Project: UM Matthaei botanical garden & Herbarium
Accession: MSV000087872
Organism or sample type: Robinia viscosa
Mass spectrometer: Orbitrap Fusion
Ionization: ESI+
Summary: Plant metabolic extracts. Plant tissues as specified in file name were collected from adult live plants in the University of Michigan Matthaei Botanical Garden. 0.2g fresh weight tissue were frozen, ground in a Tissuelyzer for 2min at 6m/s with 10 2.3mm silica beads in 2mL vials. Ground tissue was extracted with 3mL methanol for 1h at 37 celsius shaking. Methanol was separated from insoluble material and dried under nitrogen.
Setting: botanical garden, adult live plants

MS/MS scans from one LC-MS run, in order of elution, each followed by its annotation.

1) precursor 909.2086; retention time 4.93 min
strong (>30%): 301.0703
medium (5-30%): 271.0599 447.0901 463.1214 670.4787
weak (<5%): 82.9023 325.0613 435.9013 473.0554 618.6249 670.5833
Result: Unknown.

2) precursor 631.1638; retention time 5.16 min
strong (>30%): 631.1625 [C28H32NaO15+ precursor]
medium (5-30%): 311.0736 [C12H16NaO8+] 443.1296 [C21H24NaO9+] 505.1320 569.1627 [C27H30NaO12+ (loss of CH2O3)]
weak (<5%): 57.0482 71.0495 [C4H7O+] 74.1018 85.0290 [C4H5O2+] 149.0209 [C6H6NaO3+] 177.0552 [C10H9O3+] 185.0420 [C6H10NaO5+] 290.1881 387.2173 445.1090 [C20H22NaO10+] 476.7521 487.1210 [C22H24NaO11+] 529.1293 [C24H26NaO12+] 564.2920 571.1415 [C26H28NaO13+ (loss of C2H4O2)]
Result: Likely formula C28H32O15 ([M+Na]+, ion C28H32NaO15+). Estimated probability 0.98.
Ranked candidates for C28H32O15 [M+Na]+: COc1cc(C2CC(=O)c3c(O)cc(O)cc3O2)ccc1OC1OC(COC(=O)CC(C)(O)CC(=O)O)C(O)C(O)C1O 25%; other 75%

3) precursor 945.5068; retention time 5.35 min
strong (>30%): 85.0289 [C4H5O2+] 407.3303 [C29H43O+] 425.3408 [C29H45O2+]
medium (5-30%): 71.0499 [C4H7O+] 109.1014 [C8H13+] 129.0547 [C6H9O3+] 141.0181 [C6H5O4+] 147.0653 [C6H11O4+] 149.1324 [C11H17+] 163.0601 [C6H11O5+] 173.1324 [C13H17+] 189.1635 [C14H21+] 201.1637 [C15H21+] 203.1790 [C15H23+] 205.1589 [C14H21O+] 217.1598 [C15H21O+] 219.1747 [C15H23O+] 367.2998 [C26H39O+] 389.3201 [C29H41+] 395.3309 [C28H43O+] 443.3510 [C29H47O3+] 583.3615 [C35H51O7+]
Result: Likely formula C47H76O19 ([M+H]+, ion C47H77O19+). Estimated probability 0.99.

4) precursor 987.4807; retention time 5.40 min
strong (>30%): 85.0288 [C4H5O2+] 437.3046 [C29H41O3+] 449.3041 [C30H41O3+] 467.3151 [C30H43O4+] 485.3247 [C30H45O5+]
medium (5-30%): 111.0444 [C6H7O2+] 129.0545 [C6H9O3+] 141.0181 [C6H5O4+] 163.0603 [C6H11O5+] 173.1327 [C13H17+] 187.1481 [C14H19+] 203.1427 [C14H19O+] 205.1586 [C14H21O+] 231.1748 [C16H23O+] 275.1631 [C17H23O3+] 409.2727 [C27H37O3+] 421.3103 [C29H41O2+] 431.2941 [C30H39O2+] 439.3237 457.3277 484.3154 [C37H40+•] 747.4142 [C37H63O15+]
Result: Likely formula C48H74O21 ([M+H]+, ion C48H75O21+). Estimated probability 0.92.

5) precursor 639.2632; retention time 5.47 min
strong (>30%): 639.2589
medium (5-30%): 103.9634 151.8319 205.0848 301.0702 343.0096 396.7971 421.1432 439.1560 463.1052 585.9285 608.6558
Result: Unassigned.

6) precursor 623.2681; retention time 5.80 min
strong (>30%): 439.1573 [C19H28NaO10+] 623.2668 [C29H44NaO13+ precursor]
medium (5-30%): 421.1465 [C19H26NaO9+] 447.2351 [C23H36NaO7+] 605.2560 [C29H42NaO12+ (loss of H2O)]
weak (<5%): 93.0703 121.1012 [C9H13+] 149.0957 [C10H13O+] 223.1333 241.1425 [C13H21O4+] 263.1246 [C13H20NaO4+] 273.0593 329.0844 351.1397 377.1583 395.1690 399.1644 411.1625 [C18H28NaO9+] 417.1730 429.2242 489.2391 587.2375
Result: Likely formula C29H44O13 ([M+Na]+, ion C29H44NaO13+). Estimated probability 0.97.

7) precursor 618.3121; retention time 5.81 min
strong (>30%): 121.1013 [C9H13+] 149.0961 [C10H13O+] 223.1328 [C13H19O3+] 399.1648 [C19H27O9+]
medium (5-30%): 93.0703 [C7H9+] 107.0859 [C8H11+] 167.1066 [C10H15O2+] 325.1280 [C16H21O7+] 371.2216 389.2322 [C23H33O5+] 417.1754 [C19H29O10+]
weak (<5%): 57.0343 79.0547 85.0289 111.0807 131.0855 [C10H11+] 141.0185 143.0704 159.0287 241.1402 269.1902 [C19H25O+] 297.1848
Result: Likely formula C29H44O13 ([M+NH4]+, ion C29H48NO13+). Estimated probability 0.97.

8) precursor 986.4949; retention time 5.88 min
strong (>30%): 85.0289 [C4H5O2+] 129.0546 [C6H9O3+] 449.3039 [C30H41O3+] 467.3146 [C30H43O4+] 485.3259 [C30H45O5+]
medium (5-30%): 71.0498 [C4H7O+] 83.0496 [C5H7O+] 111.0444 [C6H7O2+] 127.0388 [C6H7O3+] 141.0180 [C6H5O4+] 145.0493 [C6H9O4+] 147.0648 [C6H11O4+] 147.1165 [C11H15+] 159.0291 [C6H7O5+] 163.0596 [C6H11O5+] 231.1736 [C16H23O+] 289.1799 [C18H25O3+] 305.0866 [C12H17O9+] 405.2769 421.3112 [C29H41O2+] 423.2892 [C28H39O3+] 439.3230
Result: Likely formula C48H72O20 ([M+NH4]+, ion C48H76NO20+). Estimated probability 1.00.

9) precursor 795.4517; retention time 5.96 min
strong (>30%): 85.0289 [C4H5O2+] 111.0442 [C6H7O2+] 141.0180 [C6H5O4+] 221.1536 [C14H21O2+] 437.3412 [C30H45O2+] 455.3513 [C30H47O3+]
medium (5-30%): 83.0498 [C5H7O+] 95.0859 [C7H11+] 109.1015 [C8H13+] 129.0549 [C6H9O3+] 147.0650 [C6H11O4+] 149.1324 [C11H17+] 159.0287 [C6H7O5+] 163.1476 [C12H19+] 177.1639 [C13H21+] 189.1638 [C14H21+] 203.1795 [C15H23+] 261.1851 305.0855 397.3100 419.3304 425.3403
Result: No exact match. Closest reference: alpha-Hederin, CC1OC(OC2C(OC3CCC4(C)C(CCC5(C)C4CC=C4C6CC(C)(C)CCC6(C(=O)O)CCC45C)C3(C)CO)OCC(O)C2O)C(O)C(O)C1O ([M+H]+ 751.4627), shifted by +43.9898 (+CO2). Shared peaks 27, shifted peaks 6. That gives C42H66O14 ([M+H]+). The formula is firmer than the structure.

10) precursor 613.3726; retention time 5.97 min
strong (>30%): 109.1015 [C8H13+] 189.1638 [C14H21+] 437.3412 [C30H45O2+] 613.3735 [C36H53O8+ precursor]
medium (5-30%): 95.0859 [C7H11+] 133.1011 [C10H13+] 135.1167 [C10H15+] 147.1167 [C11H15+] 149.1326 [C11H17+] 161.1324 [C12H17+] 163.1484 [C12H19+] 173.1324 [C13H17+] 175.1477 [C13H19+] 187.1481 [C14H19+] 201.1639 [C15H21+] 203.1790 [C15H23+] 215.1790 [C16H23+] 221.1536 261.1852 [C17H25O2+] 419.3298 [C30H43O+] 455.3520 595.3652 [C36H51O7+ (loss of H2O)]
Result: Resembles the [M+H]+ spectrum of a known compound (CC(=O)OCC1(C)C(OC(C)=O)CCC2(C)CC3CCC4=C(CC(=O)C5C4(C)CCC(OC(C)=O)C5(C)C)CC3(C)CC21, m/z 599.3942); the precursor differs by +O -H2. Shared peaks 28, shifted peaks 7. Ion C36H53O8+, neutral C36H52O8. Most simply CH2 oxidized to a carbonyl, position undetermined. The link is tentative.

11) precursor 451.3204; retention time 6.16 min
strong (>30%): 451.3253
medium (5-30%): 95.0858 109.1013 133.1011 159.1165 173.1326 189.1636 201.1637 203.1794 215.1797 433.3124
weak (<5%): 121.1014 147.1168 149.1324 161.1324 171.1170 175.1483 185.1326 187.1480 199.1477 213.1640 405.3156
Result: Not annotated.

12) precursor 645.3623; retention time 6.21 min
strong (>30%): 149.1327 [C11H17+] 159.0289 [C6H7O5+] 161.1325 [C12H17+] 189.1635 [C14H21+] 203.1791 [C15H23+] 245.1526 [C16H21O2+] 451.3203 [C30H43O3+]
medium (5-30%): 95.0859 [C7H11+] 109.1016 [C8H13+] 133.1011 [C10H13+] 173.1323 [C13H17+] 175.1482 [C13H19+] 177.1637 [C13H21+] 191.1792 [C14H23+] 199.1476 [C15H19+] 201.1638 [C15H21+] 203.1430 [C14H19O+] 215.1792 [C16H23+] 275.1638 [C17H23O3+] 433.3105 [C30H41O2+] 439.3207 [C29H43O3+] 469.3311 [C30H45O4+]
Result: Composition C36H53O10+; not identified further. Estimated probability 0.96.

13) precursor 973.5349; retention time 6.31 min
strong (>30%): 85.0289 [C4H5O2+] 421.3461 [C30H45O+] 439.3573 [C30H47O2+]
medium (5-30%): 71.0499 [C4H7O+] 109.1014 [C8H13+] 129.0544 [C6H9O3+] 141.0184 [C6H5O4+] 147.0652 [C6H11O4+] 149.1325 [C11H17+] 175.1479 [C13H19+] 177.1633 [C13H21+] 187.1480 [C14H19+] 189.1638 [C14H21+] 201.1638 [C15H21+] 203.1791 [C15H23+] 205.1585 [C14H21O+] 215.1790 [C16H23+] 217.1949 [C16H25+] 219.1739 [C15H23O+] 381.3143 [C27H41O+] 437.3440 [C30H45O2+] 471.3825 [C31H51O3+]
Result: Likely formula C49H80O19 ([M+H]+, ion C49H81O19+). Estimated probability 0.99.

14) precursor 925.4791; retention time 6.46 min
strong (>30%): 423.3251 [C29H43O2+]
medium (5-30%): 85.0289 [C4H5O2+] 129.0547 [C6H9O3+] 141.0181 [C6H5O4+] 393.3147 [C28H41O+] 405.3142 [C29H41O+] 441.3359 [C29H45O3+] 581.3477 [C35H49O7+]
weak (<5%): 71.0498 95.0861 109.1015 133.1014 135.1166 147.0650 163.0598 203.1434 215.1431 [C15H19O+] 217.1592 229.1582 255.1737 387.3036 617.3678
Result: Composition C47H73O18+; not identified further. Estimated probability 0.98.

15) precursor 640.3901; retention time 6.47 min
strong (>30%): 206.1022 [C8H16NO5+] 442.3152 [C24H44NO6+] 460.3263 [C24H46NO7+] 622.3792 [C30H56NO12+ (loss of H2O)] 640.3914 [C30H58NO13+ precursor]
medium (5-30%): 60.0451 [C2H6NO+] 170.0808 [C8H12NO3+] 188.0918 [C8H14NO4+] 204.0869 [C8H14NO5+] 316.2839 [C18H38NO3+] 340.2836 [C20H38NO3+] 368.1548 [C14H26NO10+] 382.2945 [C22H40NO4+] 424.3059 460.3870 478.3379 [C24H48NO8+]
weak (<5%): 85.0290 138.0552 144.0656 186.0766 [C8H12NO4+] 298.2733 604.3671 [C30H54NO11+ (loss of 2 H2O)]
Result: Likely formula C30H57NO13 ([M+H]+, ion C30H58NO13+). Estimated probability 0.98.
Ranked candidates for C30H57NO13 [M+H]+: CCCCCCCCCCCCC(O)C=CC(O)C(N)C(O)C1OC(CO)C(OC2OC(CO)C(O)C(O)C2O)C(O)C1O 8%; CCCCCCCCCCCCCC=CC(O)C(N)C(O)C1(CO)OC(OC2C(CO)OC(O)C(O)C2O)C(O)C(O)C1O 6%; other 86%

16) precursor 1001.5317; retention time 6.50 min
strong (>30%): 423.3617 [C30H47O+]
medium (5-30%): 71.0497 [C4H7O+] 85.0288 [C4H5O2+] 95.0859 [C7H11+] 109.1017 [C8H13+] 129.0548 [C6H9O3+] 141.0181 [C6H5O4+] 147.0649 [C6H11O4+] 163.0605 [C6H11O5+] 175.1481 [C13H19+] 177.1637 [C13H21+] 189.1638 [C14H21+] 201.1634 [C15H21+] 203.1793 [C15H23+] 215.1795 [C16H23+] 217.1946 [C16H25+] 219.1735 [C15H23O+] 229.1956 [C17H25+] 365.3186 [C27H41+] 405.3516 [C30H45+] 581.3843 [C36H53O6+] 599.3948 [C36H55O7+]
Result: Likely formula C50H80O20 ([M+H]+, ion C50H81O20+). Estimated probability 0.95.

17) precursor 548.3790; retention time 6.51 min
strong (>30%): 116.1072 [C6H14NO+] 278.1595 [C12H24NO6+] 368.3158 [C22H42NO3+] 530.3683 [C28H52NO8+ (loss of H2O)]
medium (5-30%): 60.0451 [C2H6NO+] 350.3060 [C22H40NO2+]
weak (<5%): 71.0500 85.0289 [C4H5O2+] 95.0860 114.0915 131.0862 278.2471 296.2574 331.4055 369.2122 445.3339 455.1338 458.3094 513.2120
Result: Likely formula C28H53NO9 ([M+H]+, ion C28H54NO9+). Estimated probability 0.97.

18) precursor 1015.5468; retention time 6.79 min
strong (>30%): 423.3613 [C30H47O+]
medium (5-30%): 85.0288 [C4H5O2+] 97.0288 [C5H5O2+] 129.0547 [C6H9O3+] 141.0181 [C6H5O4+] 147.0646 [C6H11O4+] 159.0282 [C6H7O5+] 177.1642 [C13H21+] 201.1638 [C15H21+] 203.1796 [C15H23+] 217.1950 [C16H25+] 365.3207 [C27H41+] 405.3525 [C30H45+] 581.3829 [C36H53O6+] 599.3915 [C36H55O7+]
weak (<5%): 95.0858 [C7H11+] 109.1014 [C8H13+] 111.0439 189.1633 [C14H21+] 191.1799 [C14H23+] 229.1957 [C17H25+] 269.2252 [C20H29+]
Result: Composition C51H83O20+; not identified further. Estimated probability 0.97.

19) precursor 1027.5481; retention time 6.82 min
strong (>30%): 423.3617 [C30H47O+]
medium (5-30%): 85.0288 [C4H5O2+] 97.0287 [C5H5O2+] 111.0439 [C6H7O2+] 115.0389 [C5H7O3+] 129.0546 [C6H9O3+] 133.0496 [C5H9O4+] 141.0183 [C6H5O4+] 147.0650 [C6H11O4+] 177.1636 [C13H21+] 201.1641 [C15H21+] 203.1793 [C15H23+] 205.1584 [C14H21O+] 215.1779 217.1939 225.0754 [C11H13O5+] 293.2715 336.3006 336.3348 405.3515 [C30H45+] 539.1232 581.3807
Result: Composition C52H83O20+; not identified further. Estimated probability 0.99.

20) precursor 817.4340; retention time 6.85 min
strong (>30%): 361.0739 [C12H18NaO11+] 817.4341 [C42H66NaO14+ precursor]
medium (5-30%): 336.3127 336.3460 343.0623 [C12H16NaO10+] 746.1425
weak (<5%): 56.9116 129.0667 163.8772 176.1741 523.2114 631.9164
Result: Composition C42H66NaO14+; not identified further. Estimated probability 0.96.
Ranked candidates for C42H66O14 [M+Na]+: CC1(C)CCC2(C(=O)OC3OC(C(=O)O)C(O)C(O)C3OC3OC(CO)C(O)C(O)C3O)CCC3(C)C(=CCC4C5(C)CCC(O)C(C)(C)C5CCC43C)C2C1 20%; CC1(C)CC(=O)C2(C)CCC3(C)C(=CCC4C5(C)CCC(OC6OC(C(=O)O)C(O)C(O)C6OC6OC(CO)C(O)C(O)C6O)C(C)(CO)C5CCC43C)C2C1 14%; CC1CCC2(C(=O)O)CCC3(C)C(=CCC4C5(C)CCC(OC6OC(C(=O)O)C(O)C(O)C6OC6OC(CO)C(O)C(O)C6O)C(C)(C)C5CCC43C)C2C1C 11%; CC1(C(=O)O)CCC2(C)CCC3(C)C(=CCC4C5(C)CCC(OC6OC(CO)C(O)C(O)C6OC6OC(C(=O)O)C(O)C(O)C6O)C(C)(C)C5CCC43C)C2C1 5%; other 50%
